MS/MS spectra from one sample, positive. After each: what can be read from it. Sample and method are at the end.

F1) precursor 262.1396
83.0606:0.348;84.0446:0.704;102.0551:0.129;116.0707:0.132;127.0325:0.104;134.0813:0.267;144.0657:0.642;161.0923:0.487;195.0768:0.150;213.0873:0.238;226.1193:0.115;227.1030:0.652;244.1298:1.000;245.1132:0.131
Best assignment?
Not annotated. RT 48 s.

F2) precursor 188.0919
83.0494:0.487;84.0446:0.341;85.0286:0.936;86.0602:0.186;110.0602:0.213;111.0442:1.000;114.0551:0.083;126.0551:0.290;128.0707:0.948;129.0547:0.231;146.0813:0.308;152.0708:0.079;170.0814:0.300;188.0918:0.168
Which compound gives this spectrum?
Ion formula C8H14NO4+; adduct and structure open. Likely class: Organooxygen compounds. Confidence 1.00. RT 59 s.
Fragment ions: 83.0494 C5H7O+ | 84.0446 C4H6NO+ | 85.0286 C4H5O2+ | 86.0602 C4H8NO+ | 110.0602 C6H8NO+ loss of C2H6O3 | 111.0442 C6H7O2+ loss of C2H7NO2 | 114.0551 C5H8NO2+ loss of C3H6O2 | 126.0551 C6H8NO2+ loss of C2H6O2 | 128.0707 C6H10NO2+ loss of C2H4O2 | 129.0547 C6H9O3+ loss of C2H5NO | 146.0813 C6H12NO3+ loss of C2H2O | 152.0708 C8H10NO2+ loss of 2 H2O | 170.0814 C8H12NO3+ loss of H2O | 188.0918 precursor

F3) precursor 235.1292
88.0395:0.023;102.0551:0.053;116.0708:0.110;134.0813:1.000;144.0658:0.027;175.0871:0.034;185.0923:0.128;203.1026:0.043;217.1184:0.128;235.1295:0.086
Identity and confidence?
Ion C9H19N2O5+, likely [M+H]+ of C9H18N2O5; structure open. Likely class: Carboxylic acids and derivatives. Confidence 0.99. RT 47 s.
Fragment ions: 102.0551 C4H8NO2+ | 116.0708 C5H10NO2+ | 134.0813 C5H12NO3+ | 185.0923 C8H13N2O3+ loss of CH6O2 | 203.1026 C8H15N2O4+ loss of CH4O | 217.1184 C9H17N2O4+ loss of H2O | 235.1295 precursor

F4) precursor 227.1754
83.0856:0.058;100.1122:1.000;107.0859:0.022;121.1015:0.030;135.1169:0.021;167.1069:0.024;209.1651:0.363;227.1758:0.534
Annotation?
Ion formula C12H23N2O2+; adduct and structure open. Confidence 1.00. RT 8 s.
Fragment ions: 83.0856 C6H11+ | 100.1122 C6H14N+ | 209.1651 C12H21N2O+ loss of H2O | 227.1758 precursor

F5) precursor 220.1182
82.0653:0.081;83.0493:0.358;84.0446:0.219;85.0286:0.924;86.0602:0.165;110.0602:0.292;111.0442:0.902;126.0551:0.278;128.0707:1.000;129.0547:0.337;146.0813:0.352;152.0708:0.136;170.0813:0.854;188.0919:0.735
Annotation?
Ion C9H18NO5+, likely [M+H]+ of C9H17NO5; structure open. Likely class: Organooxygen compounds. Confidence 0.98. RT 63 s.
Fragment ions: 82.0653 C5H8N+ | 83.0493 C5H7O+ | 84.0446 C4H6NO+ | 85.0286 C4H5O2+ | 86.0602 C4H8NO+ | 110.0602 C6H8NO+ | 111.0442 C6H7O2+ | 126.0551 C6H8NO2+ loss of C3H10O3 | 128.0707 C6H10NO2+ loss of C3H8O3 | 129.0547 C6H9O3+ loss of C3H9NO2 | 146.0813 C6H12NO3+ loss of C3H6O2 | 152.0708 C8H10NO2+ loss of CH8O3 | 170.0813 C8H12NO3+ loss of CH6O2 | 188.0919 C8H14NO4+ loss of CH4O

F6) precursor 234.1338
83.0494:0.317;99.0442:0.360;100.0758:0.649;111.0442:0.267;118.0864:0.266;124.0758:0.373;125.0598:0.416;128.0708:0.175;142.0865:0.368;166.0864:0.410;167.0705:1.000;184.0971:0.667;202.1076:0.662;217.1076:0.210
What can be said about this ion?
Ion C10H20NO5+, likely [M+H]+ of C10H19NO5; structure open. Likely class: Organooxygen compounds. Confidence 0.94. RT 65 s.
Fragment ions: 83.0494 C5H7O+ | 99.0442 C5H7O2+ | 100.0758 C5H10NO+ | 111.0442 C6H7O2+ | 118.0864 C5H12NO2+ | 124.0758 C7H10NO+ | 125.0598 C7H9O2+ | 128.0708 C6H10NO2+ | 142.0865 C7H12NO2+ loss of C3H8O3 | 166.0864 C9H12NO2+ loss of CH8O3 | 167.0705 C9H11O3+ loss of CH9NO2 | 184.0971 C9H14NO3+ loss of CH6O2 | 202.1076 C9H16NO4+ loss of CH4O | 217.1076 C10H17O5+ loss of NH3

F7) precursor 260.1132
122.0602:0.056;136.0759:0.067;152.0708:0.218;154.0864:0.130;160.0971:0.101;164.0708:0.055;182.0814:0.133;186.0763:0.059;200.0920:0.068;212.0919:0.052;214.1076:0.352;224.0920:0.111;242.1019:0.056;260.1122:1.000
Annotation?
Ion C11H18NO6+, likely [M+H]+ of C11H17NO6; structure open. Likely class: Carboxylic acids and derivatives. Confidence 0.97. RT 67 s.
Fragment ions: 122.0602 C7H8NO+ | 136.0759 C8H10NO+ | 152.0708 C8H10NO2+ | 154.0864 C8H12NO2+ | 160.0971 C7H14NO3+ | 164.0708 C9H10NO2+ loss of C2H8O4 | 182.0814 C9H12NO3+ loss of C2H6O3 | 186.0763 C8H12NO4+ loss of C3H6O2 | 200.0920 C9H14NO4+ loss of C2H4O2 | 212.0919 C10H14NO4+ loss of CH4O2 | 214.1076 C10H16NO4+ loss of CH2O2 | 224.0920 C11H14NO4+ loss of 2 H2O | 242.1019 C11H16NO5+ loss of H2O | 260.1122 precursor

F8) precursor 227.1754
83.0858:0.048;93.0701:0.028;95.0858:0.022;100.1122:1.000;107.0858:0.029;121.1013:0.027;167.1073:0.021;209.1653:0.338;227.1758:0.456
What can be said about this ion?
Ion formula C12H23N2O2+; adduct and structure open. Confidence 1.00. RT 24 s.
Fragment ions: 83.0858 C6H11+ | 100.1122 C6H14N+ | 209.1653 C12H21N2O+ loss of H2O | 227.1758 precursor

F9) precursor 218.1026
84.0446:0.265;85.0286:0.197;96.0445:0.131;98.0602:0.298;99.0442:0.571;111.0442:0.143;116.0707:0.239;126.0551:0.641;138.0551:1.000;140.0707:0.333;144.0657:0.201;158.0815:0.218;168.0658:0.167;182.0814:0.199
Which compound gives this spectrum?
Ion formula C9H16NO5+; adduct and structure open. May be an in-source fragment. Confidence 1.00. RT 64 s.
Fragment ions: 84.0446 C4H6NO+ | 85.0286 C4H5O2+ | 96.0445 C5H6NO+ | 98.0602 C5H8NO+ | 99.0442 C5H7O2+ | 111.0442 C6H7O2+ | 116.0707 C5H10NO2+ | 126.0551 C6H8NO2+ loss of C3H8O3 | 138.0551 C7H8NO2+ loss of C2H8O3 | 140.0707 C7H10NO2+ loss of C2H6O3 | 144.0657 C6H10NO3+ loss of C3H6O2 | 158.0815 C7H12NO3+ loss of C2H4O2 | 168.0658 C8H10NO3+ loss of CH6O2 | 182.0814 C9H12NO3+ loss of 2 H2O

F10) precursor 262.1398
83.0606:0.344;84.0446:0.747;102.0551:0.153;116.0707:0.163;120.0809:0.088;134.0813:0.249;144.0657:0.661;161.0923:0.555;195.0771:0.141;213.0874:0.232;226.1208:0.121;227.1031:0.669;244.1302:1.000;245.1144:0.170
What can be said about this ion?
Not annotated. RT 55 s.

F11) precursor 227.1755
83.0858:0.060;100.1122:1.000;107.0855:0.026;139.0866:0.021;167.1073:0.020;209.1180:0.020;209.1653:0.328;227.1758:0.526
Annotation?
Ion formula C12H23N2O2+; adduct and structure open. Confidence 1.00. RT 13 s.
Fragment ions: 83.0858 C6H11+ | 100.1122 C6H14N+ | 209.1653 C12H21N2O+ loss of H2O | 227.1758 precursor

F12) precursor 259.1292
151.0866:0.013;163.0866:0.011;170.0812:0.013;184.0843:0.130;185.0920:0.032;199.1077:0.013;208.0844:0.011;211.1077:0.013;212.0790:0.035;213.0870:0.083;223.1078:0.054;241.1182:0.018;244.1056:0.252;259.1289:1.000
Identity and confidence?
Ion C11H19N2O5+, likely [M+H]+ of C11H18N2O5; structure open. Confidence 1.00. RT 40 s.
Ranked candidates for C11H18N2O5 [M+H]+: aplysiapalythine C, CN=C1CC(O)(CO)CC(NCC(=O)O)=C1OC (0.29) | COC1=C(NC=C(O)CO)CC(O)(CO)CC1=N (in silico) (0.06) | none of these (0.65)
Fragment ions: 151.0866 C8H11N2O+ | 163.0866 C9H11N2O+ loss of C2H8O4 | 170.0812 C8H12NO3+ loss of C3H7NO2 | 184.0843 C8H12N2O3+• | 185.0920 C8H13N2O3+ loss of C3H6O2 | 199.1077 C9H15N2O3+ loss of C2H4O2 | 211.1077 C10H15N2O3+ loss of CH4O2 | 212.0790 C9H12N2O4+• | 213.0870 C9H13N2O4+ loss of C2H6O | 223.1078 C11H15N2O3+ loss of 2 H2O | 241.1182 C11H17N2O4+ loss of H2O | 244.1056 C10H16N2O5+• | 259.1289 precursor

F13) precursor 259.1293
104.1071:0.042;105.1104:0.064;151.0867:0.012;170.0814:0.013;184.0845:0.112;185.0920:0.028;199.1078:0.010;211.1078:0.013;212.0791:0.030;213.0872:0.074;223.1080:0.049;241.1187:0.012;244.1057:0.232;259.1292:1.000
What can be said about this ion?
Ion C11H19N2O5+, likely [M+H]+ of C11H18N2O5; structure open. Confidence 0.99. RT 46 s.
Ranked candidates for C11H18N2O5 [M+H]+: aplysiapalythine C, CN=C1CC(O)(CO)CC(NCC(=O)O)=C1OC (0.29) | COC1=C(NC=C(O)CO)CC(O)(CO)CC1=N (in silico) (0.06) | none of these (0.65)
Fragment ions: 104.1071 C5H14NO+ | 151.0867 C8H11N2O+ | 170.0814 C8H12NO3+ loss of C3H7NO2 | 184.0845 C8H12N2O3+• | 185.0920 C8H13N2O3+ loss of C3H6O2 | 199.1078 C9H15N2O3+ loss of C2H4O2 | 211.1078 C10H15N2O3+ loss of CH4O2 | 212.0791 C9H12N2O4+• | 213.0872 C9H13N2O4+ loss of C2H6O | 223.1080 C11H15N2O3+ loss of 2 H2O | 241.1187 C11H17N2O4+ loss of H2O | 244.1057 C10H16N2O5+• | 259.1292 precursor

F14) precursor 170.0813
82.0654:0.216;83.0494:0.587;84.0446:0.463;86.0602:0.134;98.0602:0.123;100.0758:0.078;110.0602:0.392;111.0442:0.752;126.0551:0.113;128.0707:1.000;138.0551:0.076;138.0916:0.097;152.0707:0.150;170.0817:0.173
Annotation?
Ion formula C8H12NO3+; adduct and structure open. May be an in-source fragment. Confidence 1.00. RT 69 s.
Fragment ions: 82.0654 C5H8N+ loss of C3H4O3 | 83.0494 C5H7O+ loss of C3H5NO2 | 84.0446 C4H6NO+ loss of C4H6O2 | 86.0602 C4H8NO+ loss of C4H4O2 | 98.0602 C5H8NO+ loss of C3H4O2 | 100.0758 C5H10NO+ loss of C3H2O2 | 110.0602 C6H8NO+ loss of C2H4O2 | 111.0442 C6H7O2+ loss of C2H5NO | 126.0551 C6H8NO2+ loss of C2H4O | 128.0707 C6H10NO2+ loss of C2H2O | 138.0551 C7H8NO2+ loss of CH4O | 152.0707 C8H10NO2+ loss of H2O | 170.0817 precursor

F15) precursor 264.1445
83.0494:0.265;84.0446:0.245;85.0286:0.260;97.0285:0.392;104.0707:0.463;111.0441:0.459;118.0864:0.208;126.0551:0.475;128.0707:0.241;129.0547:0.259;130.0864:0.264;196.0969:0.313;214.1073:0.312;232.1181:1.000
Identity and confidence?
Ion formula C11H22NO6+; adduct and structure open. Likely class: Organooxygen compounds. Confidence 0.99. RT 61 s.
Fragment ions: 83.0494 C5H7O+ | 84.0446 C4H6NO+ | 85.0286 C4H5O2+ | 97.0285 C5H5O2+ | 104.0707 C4H10NO2+ | 111.0441 C6H7O2+ | 118.0864 C5H12NO2+ | 126.0551 C6H8NO2+ | 128.0707 C6H10NO2+ | 129.0547 C6H9O3+ | 130.0864 C6H12NO2+ | 196.0969 C10H14NO3+ loss of CH8O3 | 214.1073 C10H16NO4+ loss of CH6O2 | 232.1181 C10H18NO5+ loss of CH4O

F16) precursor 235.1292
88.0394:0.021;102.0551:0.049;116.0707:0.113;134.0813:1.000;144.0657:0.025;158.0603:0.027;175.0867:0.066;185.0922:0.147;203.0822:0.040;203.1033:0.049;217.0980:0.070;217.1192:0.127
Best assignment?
Ion C9H19N2O5+, likely [M+H]+ of C9H18N2O5; structure open. Likely class: Carboxylic acids and derivatives. Confidence 0.98. RT 41 s.
Fragment ions: 102.0551 C4H8NO2+ | 116.0707 C5H10NO2+ | 134.0813 C5H12NO3+ | 185.0922 C8H13N2O3+ loss of CH6O2 | 203.1033 C8H15N2O4+ loss of CH4O | 217.1192 C9H17N2O4+ loss of H2O

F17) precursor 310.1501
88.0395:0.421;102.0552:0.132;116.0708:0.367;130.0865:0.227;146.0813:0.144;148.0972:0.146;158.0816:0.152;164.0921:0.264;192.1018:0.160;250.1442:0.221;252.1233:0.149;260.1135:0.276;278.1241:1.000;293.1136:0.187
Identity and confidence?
Ion formula C12H24NO8+; adduct and structure open. Confidence 0.99. RT 45 s.
Fragment ions: 88.0395 C3H6NO2+ | 102.0552 C4H8NO2+ | 116.0708 C5H10NO2+ | 130.0865 C6H12NO2+ | 146.0813 C6H12NO3+ | 148.0972 C6H14NO3+ | 158.0816 C7H12NO3+ | 164.0921 C6H14NO4+ | 192.1018 C11H14NO2+ | 260.1135 C11H18NO6+ loss of CH6O2 | 278.1241 C11H20NO7+ loss of CH4O

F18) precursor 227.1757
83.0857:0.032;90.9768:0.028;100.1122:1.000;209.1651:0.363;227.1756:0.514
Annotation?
Ion formula C12H23N2O2+; adduct and structure open. Confidence 1.00. RT 30 s.
Fragment ions: 100.1122 C6H14N+ | 209.1651 C12H21N2O+ loss of H2O | 227.1756 precursor

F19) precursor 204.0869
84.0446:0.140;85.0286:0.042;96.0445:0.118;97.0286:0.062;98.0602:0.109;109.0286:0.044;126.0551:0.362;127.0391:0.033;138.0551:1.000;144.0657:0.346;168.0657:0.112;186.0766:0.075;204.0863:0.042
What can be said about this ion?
Ion formula C8H14NO5+; adduct and structure open. Likely class: Organooxygen compounds. May be an in-source fragment. Confidence 1.00. RT 48 s.
Fragment ions: 84.0446 C4H6NO+ | 85.0286 C4H5O2+ | 96.0445 C5H6NO+ | 97.0286 C5H5O2+ | 98.0602 C5H8NO+ | 109.0286 C6H5O2+ loss of C2H9NO3 | 126.0551 C6H8NO2+ loss of C2H6O3 | 138.0551 C7H8NO2+ loss of CH6O3 | 144.0657 C6H10NO3+ loss of C2H4O2 | 168.0657 C8H10NO3+ loss of 2 H2O | 186.0766 C8H12NO4+ loss of H2O | 204.0863 precursor

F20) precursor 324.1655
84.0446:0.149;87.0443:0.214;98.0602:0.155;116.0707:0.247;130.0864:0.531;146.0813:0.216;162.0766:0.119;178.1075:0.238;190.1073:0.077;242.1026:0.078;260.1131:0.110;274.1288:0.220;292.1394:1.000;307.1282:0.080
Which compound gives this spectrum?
Ion C13H26NO8+, likely [M+H]+ of C13H25NO8; structure open. Likely class: Organooxygen compounds. Confidence 0.97. RT 63 s.
Fragment ions: 84.0446 C4H6NO+ | 87.0443 C4H7O2+ | 98.0602 C5H8NO+ | 116.0707 C5H10NO2+ | 130.0864 C6H12NO2+ | 146.0813 C6H12NO3+ | 162.0766 C6H12NO4+ | 178.1075 C7H16NO4+ | 190.1073 C8H16NO4+ | 242.1026 C11H16NO5+ loss of C2H10O3 | 260.1131 C11H18NO6+ loss of C2H8O2 | 274.1288 C12H20NO6+ loss of CH6O2 | 292.1394 C12H22NO7+ loss of CH4O

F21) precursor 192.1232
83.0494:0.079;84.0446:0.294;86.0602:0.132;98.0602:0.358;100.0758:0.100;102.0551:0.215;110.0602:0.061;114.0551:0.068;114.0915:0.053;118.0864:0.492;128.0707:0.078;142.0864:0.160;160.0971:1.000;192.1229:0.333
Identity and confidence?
Ion formula C8H18NO4+; adduct and structure open. Likely class: Organooxygen compounds. Confidence 1.00. RT 48 s.
Fragment ions: 83.0494 C5H7O+ | 84.0446 C4H6NO+ | 86.0602 C4H8NO+ | 98.0602 C5H8NO+ loss of C3H10O3 | 100.0758 C5H10NO+ loss of C3H8O3 | 102.0551 C4H8NO2+ loss of C4H10O2 | 110.0602 C6H8NO+ loss of C2H10O3 | 114.0551 C5H8NO2+ loss of C3H10O2 | 114.0915 C6H12NO+ loss of C2H6O3 | 118.0864 C5H12NO2+ loss of C3H6O2 | 128.0707 C6H10NO2+ loss of C2H8O2 | 142.0864 C7H12NO2+ loss of CH6O2 | 160.0971 C7H14NO3+ loss of CH4O | 192.1229 precursor

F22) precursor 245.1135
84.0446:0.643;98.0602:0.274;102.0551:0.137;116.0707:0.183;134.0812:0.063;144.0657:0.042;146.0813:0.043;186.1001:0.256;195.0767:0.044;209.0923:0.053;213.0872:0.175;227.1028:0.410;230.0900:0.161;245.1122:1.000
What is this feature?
Ion formula C10H17N2O5+; adduct and structure open. Likely class: Carboxylic acids and derivatives. Confidence 1.00. RT 40 s.
Fragment ions: 84.0446 C4H6NO+ | 98.0602 C5H8NO+ | 102.0551 C4H8NO2+ | 116.0707 C5H10NO2+ | 134.0812 C5H12NO3+ | 144.0657 C6H10NO3+ | 146.0813 C6H12NO3+ loss of C4H5NO2 | 195.0767 C9H11N2O3+ loss of CH6O2 | 209.0923 C10H13N2O3+ loss of 2 H2O | 213.0872 C9H13N2O4+ loss of CH4O | 227.1028 C10H15N2O4+ loss of H2O | 230.0900 C9H14N2O5+• | 245.1122 precursor

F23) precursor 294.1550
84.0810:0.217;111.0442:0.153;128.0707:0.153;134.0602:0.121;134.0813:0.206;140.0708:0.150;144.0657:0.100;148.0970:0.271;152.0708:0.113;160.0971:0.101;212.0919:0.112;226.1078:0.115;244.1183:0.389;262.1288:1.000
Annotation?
Ion C12H24NO7+, likely [M+H]+ of C12H23NO7; structure open. Confidence 0.91. RT 59 s.
Fragment ions: 84.0810 C5H10N+ | 111.0442 C6H7O2+ | 128.0707 C6H10NO2+ | 134.0602 C8H8NO+ | 134.0813 C5H12NO3+ | 140.0708 C7H10NO2+ | 144.0657 C6H10NO3+ | 148.0970 C6H14NO3+ | 152.0708 C8H10NO2+ | 160.0971 C7H14NO3+ | 212.0919 C10H14NO4+ loss of C2H10O3 | 226.1078 C11H16NO4+ loss of CH8O3 | 244.1183 C11H18NO5+ loss of CH6O2 | 262.1288 C11H20NO6+ loss of CH4O

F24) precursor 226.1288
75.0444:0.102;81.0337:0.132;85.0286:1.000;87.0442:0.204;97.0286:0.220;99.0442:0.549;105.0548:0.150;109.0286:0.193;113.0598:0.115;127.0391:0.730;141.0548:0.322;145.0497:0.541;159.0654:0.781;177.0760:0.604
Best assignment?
Ion C8H20NO6+, likely [M+NH4]+ of C8H16O6; structure open. Likely class: Organooxygen compounds. Confidence 1.00. RT 59 s.
Fragment ions: 75.0444 C3H7O2+ | 81.0337 C5H5O+ | 85.0286 C4H5O2+ | 87.0442 C4H7O2+ | 97.0286 C5H5O2+ | 99.0442 C5H7O2+ | 105.0548 C4H9O3+ | 109.0286 C6H5O2+ | 113.0598 C6H9O2+ | 127.0391 C6H7O3+ loss of C2H13NO3 | 141.0548 C7H9O3+ loss of CH11NO3 | 145.0497 C6H9O4+ loss of C2H11NO2 | 159.0654 C7H11O4+ loss of CH9NO2 | 177.0760 C7H13O5+ loss of CH7NO

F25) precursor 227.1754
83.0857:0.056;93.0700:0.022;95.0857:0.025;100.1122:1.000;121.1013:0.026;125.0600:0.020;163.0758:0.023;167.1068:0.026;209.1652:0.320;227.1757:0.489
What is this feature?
Ion formula C12H23N2O2+; adduct and structure open. Confidence 1.00. RT 19 s.
Fragment ions: 83.0857 C6H11+ | 100.1122 C6H14N+ | 209.1652 C12H21N2O+ loss of H2O | 227.1757 precursor

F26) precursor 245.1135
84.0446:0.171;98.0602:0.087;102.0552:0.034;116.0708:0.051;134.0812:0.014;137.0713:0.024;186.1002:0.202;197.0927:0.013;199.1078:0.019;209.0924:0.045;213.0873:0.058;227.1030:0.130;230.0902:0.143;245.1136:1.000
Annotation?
Ion formula C10H17N2O5+; adduct and structure open. Likely class: Carboxylic acids and derivatives. Confidence 1.00. RT 47 s.
Fragment ions: 84.0446 C4H6NO+ | 98.0602 C5H8NO+ | 102.0552 C4H8NO2+ | 116.0708 C5H10NO2+ | 134.0812 C5H12NO3+ | 137.0713 C7H9N2O+ | 197.0927 C9H13N2O3+ loss of CH4O2 | 199.1078 C9H15N2O3+ loss of CH2O2 | 209.0924 C10H13N2O3+ loss of 2 H2O | 213.0873 C9H13N2O4+ loss of CH4O | 227.1030 C10H15N2O4+ loss of H2O | 230.0902 C9H14N2O5+• | 245.1136 precursor

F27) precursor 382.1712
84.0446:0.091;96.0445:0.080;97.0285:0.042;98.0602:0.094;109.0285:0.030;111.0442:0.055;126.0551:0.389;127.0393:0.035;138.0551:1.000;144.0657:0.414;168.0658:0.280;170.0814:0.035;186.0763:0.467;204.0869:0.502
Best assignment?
Ion C15H28NO10+, likely [M+H]+ of C15H27NO10; structure open. Likely class: Organooxygen compounds. Confidence 0.99. RT 67 s.
Fragment ions: 84.0446 C4H6NO+ | 96.0445 C5H6NO+ | 97.0285 C5H5O2+ | 98.0602 C5H8NO+ | 111.0442 C6H7O2+ | 126.0551 C6H8NO2+ | 138.0551 C7H8NO2+ | 144.0657 C6H10NO3+ | 168.0658 C8H10NO3+ | 186.0763 C8H12NO4+ | 204.0869 C8H14NO5+

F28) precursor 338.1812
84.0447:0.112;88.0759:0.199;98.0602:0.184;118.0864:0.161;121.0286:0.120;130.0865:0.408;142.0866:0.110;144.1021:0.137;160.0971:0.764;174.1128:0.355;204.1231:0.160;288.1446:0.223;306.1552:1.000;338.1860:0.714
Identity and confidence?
Unknown. RT 59 s.

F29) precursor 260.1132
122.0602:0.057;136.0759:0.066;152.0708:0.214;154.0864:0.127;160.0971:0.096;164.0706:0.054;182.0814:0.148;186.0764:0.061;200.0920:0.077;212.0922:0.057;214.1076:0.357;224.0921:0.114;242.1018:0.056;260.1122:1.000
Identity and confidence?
Ion C11H18NO6+, likely [M+H]+ of C11H17NO6; structure open. Likely class: Carboxylic acids and derivatives. Confidence 0.97. RT 61 s.
Fragment ions: 122.0602 C7H8NO+ | 136.0759 C8H10NO+ | 152.0708 C8H10NO2+ | 154.0864 C8H12NO2+ | 160.0971 C7H14NO3+ | 164.0706 C9H10NO2+ loss of C2H8O4 | 182.0814 C9H12NO3+ loss of C2H6O3 | 186.0764 C8H12NO4+ loss of C3H6O2 | 200.0920 C9H14NO4+ loss of C2H4O2 | 212.0922 C10H14NO4+ loss of CH4O2 | 214.1076 C10H16NO4+ loss of CH2O2 | 224.0921 C11H14NO4+ loss of 2 H2O | 242.1018 C11H16NO5+ loss of H2O | 260.1122 precursor

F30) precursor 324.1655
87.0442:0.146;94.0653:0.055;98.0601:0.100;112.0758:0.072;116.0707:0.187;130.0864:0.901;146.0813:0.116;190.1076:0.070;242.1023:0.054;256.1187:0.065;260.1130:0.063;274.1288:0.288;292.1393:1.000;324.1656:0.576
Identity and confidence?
Ion formula C13H26NO8+; adduct and structure open. Likely class: Organooxygen compounds. Confidence 1.00. RT 57 s.
Fragment ions: 87.0442 C4H7O2+ | 94.0653 C6H8N+ | 98.0601 C5H8NO+ | 112.0758 C6H10NO+ | 116.0707 C5H10NO2+ | 130.0864 C6H12NO2+ | 146.0813 C6H12NO3+ | 190.1076 C8H16NO4+ | 242.1023 C11H16NO5+ loss of C2H10O3 | 256.1187 C12H18NO5+ loss of CH8O3 | 260.1130 C11H18NO6+ loss of C2H8O2 | 274.1288 C12H20NO6+ loss of CH6O2 | 292.1393 C12H22NO7+ loss of CH4O | 324.1656 precursor

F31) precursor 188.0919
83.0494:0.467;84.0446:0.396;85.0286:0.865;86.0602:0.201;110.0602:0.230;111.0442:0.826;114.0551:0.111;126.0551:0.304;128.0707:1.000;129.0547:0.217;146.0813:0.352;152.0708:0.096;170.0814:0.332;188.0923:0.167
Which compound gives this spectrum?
Ion formula C8H14NO4+; adduct and structure open. Likely class: Organooxygen compounds. May be an in-source fragment. Confidence 1.00. RT 64 s.
Fragment ions: 83.0494 C5H7O+ | 84.0446 C4H6NO+ | 85.0286 C4H5O2+ | 86.0602 C4H8NO+ | 110.0602 C6H8NO+ loss of C2H6O3 | 111.0442 C6H7O2+ loss of C2H7NO2 | 114.0551 C5H8NO2+ loss of C3H6O2 | 126.0551 C6H8NO2+ loss of C2H6O2 | 128.0707 C6H10NO2+ loss of C2H4O2 | 129.0547 C6H9O3+ loss of C2H5NO | 146.0813 C6H12NO3+ loss of C2H2O | 152.0708 C8H10NO2+ loss of 2 H2O | 170.0814 C8H12NO3+ loss of H2O | 188.0923 precursor

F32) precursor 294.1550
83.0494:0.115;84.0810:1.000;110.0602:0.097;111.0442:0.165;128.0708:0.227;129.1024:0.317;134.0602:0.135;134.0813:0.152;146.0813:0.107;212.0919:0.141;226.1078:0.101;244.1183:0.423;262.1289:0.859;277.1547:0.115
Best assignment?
Ion C12H24NO7+, likely [M+H]+ of C12H23NO7; structure open. Likely class: Organooxygen compounds. Confidence 0.96. RT 66 s.
Fragment ions: 83.0494 C5H7O+ | 84.0810 C5H10N+ | 110.0602 C6H8NO+ | 111.0442 C6H7O2+ | 128.0708 C6H10NO2+ | 134.0602 C8H8NO+ | 134.0813 C5H12NO3+ | 146.0813 C6H12NO3+ | 212.0919 C10H14NO4+ loss of C2H10O3 | 226.1078 C11H16NO4+ loss of CH8O3 | 244.1183 C11H18NO5+ loss of CH6O2 | 262.1289 C11H20NO6+ loss of CH4O

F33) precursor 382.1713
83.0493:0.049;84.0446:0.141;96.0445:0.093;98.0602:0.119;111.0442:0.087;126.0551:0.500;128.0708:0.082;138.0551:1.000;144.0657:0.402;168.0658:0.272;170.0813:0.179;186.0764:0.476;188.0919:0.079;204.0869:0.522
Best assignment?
Ion C15H28NO10+, likely [M+H]+ of C15H27NO10; structure open. Likely class: Organooxygen compounds. Confidence 0.99. RT 60 s.
Fragment ions: 83.0493 C5H7O+ | 84.0446 C4H6NO+ | 96.0445 C5H6NO+ | 98.0602 C5H8NO+ | 111.0442 C6H7O2+ | 126.0551 C6H8NO2+ | 128.0708 C6H10NO2+ | 138.0551 C7H8NO2+ | 144.0657 C6H10NO3+ | 168.0658 C8H10NO3+ | 170.0813 C8H12NO3+ | 186.0764 C8H12NO4+ | 188.0919 C8H14NO4+ | 204.0869 C8H14NO5+

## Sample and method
Source given for the study: Ocean Environmental Samples
MS platform: Q Exactive
This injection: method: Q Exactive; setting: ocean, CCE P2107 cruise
Project: 220420 CCEP2107JA EnvMetabOrbi
MassIVE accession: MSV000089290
